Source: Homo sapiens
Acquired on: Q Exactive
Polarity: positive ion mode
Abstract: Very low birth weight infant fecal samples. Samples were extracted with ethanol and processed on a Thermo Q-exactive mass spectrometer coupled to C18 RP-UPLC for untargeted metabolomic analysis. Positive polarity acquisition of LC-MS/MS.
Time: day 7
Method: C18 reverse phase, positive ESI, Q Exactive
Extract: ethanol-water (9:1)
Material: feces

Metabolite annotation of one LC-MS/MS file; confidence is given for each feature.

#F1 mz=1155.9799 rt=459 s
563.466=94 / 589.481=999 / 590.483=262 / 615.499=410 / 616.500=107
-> Unassigned.

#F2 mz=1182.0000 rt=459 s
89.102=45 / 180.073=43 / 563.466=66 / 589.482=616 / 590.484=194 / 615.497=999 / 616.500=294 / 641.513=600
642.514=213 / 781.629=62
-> No annotation.

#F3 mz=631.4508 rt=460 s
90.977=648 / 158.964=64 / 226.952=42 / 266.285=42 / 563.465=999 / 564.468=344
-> Unassigned.

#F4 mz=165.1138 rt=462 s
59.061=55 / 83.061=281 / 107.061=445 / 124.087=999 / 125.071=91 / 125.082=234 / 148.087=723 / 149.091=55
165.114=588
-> Ion formula C8H13N4+; adduct and structure open. (p = 1.00).
Peaks:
- 59.061 = C2H7N2+ (C6H6N2 lost)
- 83.061 = C4H7N2+ (C4H6N2 lost)
- 107.061 = C6H7N2+ (C2H6N2 lost)
- 124.087 = C6H10N3+ (C2H3N lost)
- 125.082 = C5H9N4+ (C3H4 lost)
- 148.087 = C8H10N3+ (NH3 lost)
- 165.114 = C8H13N4+ (precursor)

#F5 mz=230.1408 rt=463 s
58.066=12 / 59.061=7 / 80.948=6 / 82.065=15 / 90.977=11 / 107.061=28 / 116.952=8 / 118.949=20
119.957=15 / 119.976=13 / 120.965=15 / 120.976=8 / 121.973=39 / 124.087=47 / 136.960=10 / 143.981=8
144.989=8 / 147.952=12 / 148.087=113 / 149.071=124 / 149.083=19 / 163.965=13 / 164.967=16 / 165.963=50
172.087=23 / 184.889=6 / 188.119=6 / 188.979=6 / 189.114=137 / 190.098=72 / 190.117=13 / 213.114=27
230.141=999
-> Ion formula C12H16N5+; adduct and structure open. (p = 0.94).
Peaks:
- 58.066 = C3H8N+ (C9H8N4 lost)
- 59.061 = C2H7N2+ (C10H9N3 lost)
- 82.065 = C5H8N+ (C7H8N4 lost)
- 107.061 = C6H7N2+ (C6H9N3 lost)
- 124.087 = C6H10N3+ (C6H6N2 lost)
- 148.087 = C8H10N3+ (C4H6N2 lost)
- 149.083 = C7H9N4+ (C5H7N lost)
- 172.087 = C10H10N3+ (C2H6N2 lost)
- 188.119 = C11H14N3+ (CH2N2 lost)
- 189.114 = C10H13N4+ (C2H3N lost)
- 213.114 = C12H13N4+ (NH3 lost)
- 230.141 = C12H16N5+ (precursor)

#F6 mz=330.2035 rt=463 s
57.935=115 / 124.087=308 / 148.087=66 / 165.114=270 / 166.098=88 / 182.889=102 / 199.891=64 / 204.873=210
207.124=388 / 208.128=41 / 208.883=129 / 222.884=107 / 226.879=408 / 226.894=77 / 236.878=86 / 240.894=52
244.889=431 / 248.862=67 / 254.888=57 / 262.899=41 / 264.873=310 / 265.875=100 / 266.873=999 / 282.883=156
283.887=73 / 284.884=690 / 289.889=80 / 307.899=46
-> Not annotated.

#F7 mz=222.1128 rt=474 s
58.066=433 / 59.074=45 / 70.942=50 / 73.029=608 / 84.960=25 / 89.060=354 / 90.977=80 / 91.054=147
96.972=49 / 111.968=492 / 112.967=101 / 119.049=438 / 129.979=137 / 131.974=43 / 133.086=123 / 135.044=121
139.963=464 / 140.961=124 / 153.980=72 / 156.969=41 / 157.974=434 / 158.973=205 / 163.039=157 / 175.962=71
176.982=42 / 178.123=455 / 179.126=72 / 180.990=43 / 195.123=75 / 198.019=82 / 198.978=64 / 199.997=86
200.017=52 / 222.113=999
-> Ion formula C12H16NO3+; adduct and structure open. (p = 0.96).
Peaks:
- 58.066 = C3H8N+ (C9H8O3 lost)
- 73.029 = C3H5O2+ (C9H11NO lost)
- 91.054 = C7H7+ (C5H9NO3 lost)
- 119.049 = C8H7O+ (C4H9NO2 lost)
- 135.044 = C8H7O2+ (C4H9NO lost)
- 163.039 = C9H7O3+ (C3H9N lost)
- 178.123 = C11H16NO+ (CO2 lost)
- 222.113 = C12H16NO3+ (precursor)
Structure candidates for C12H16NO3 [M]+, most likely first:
- C[N+](C)(C)C(C(=O)O)C(=O)c1ccccc1 (in silico) 0.13
- C[N+](C)(C)CC(=O)c1ccc(C(=O)O)cc1 (in silico) 0.03
- none of these 0.84

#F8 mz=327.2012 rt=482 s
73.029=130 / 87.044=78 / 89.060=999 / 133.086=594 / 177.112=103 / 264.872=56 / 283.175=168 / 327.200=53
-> heptaethylene glycol, OCCOCCOCCOCCOCCOCCOCCO or a close isomer (C14H30O8, [M+H]+). Likely class: Organooxygen compounds. (p = 0.96).
Peaks:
- 73.029 = C3H5O2+
- 87.044 = C4H7O2+
- 89.060 = C4H9O2+
- 133.086 = C6H13O3+ (C8H18O5 lost)
- 177.112 = C8H17O4+ (C6H14O4 lost)
- 283.175 = C12H27O7+ (C2H4O lost)
- 327.200 = C14H31O8+ (precursor)
Structure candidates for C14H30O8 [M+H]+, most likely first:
- heptaethylene glycol, OCCOCCOCCOCCOCCOCCOCCO 0.49
- none of these 0.51
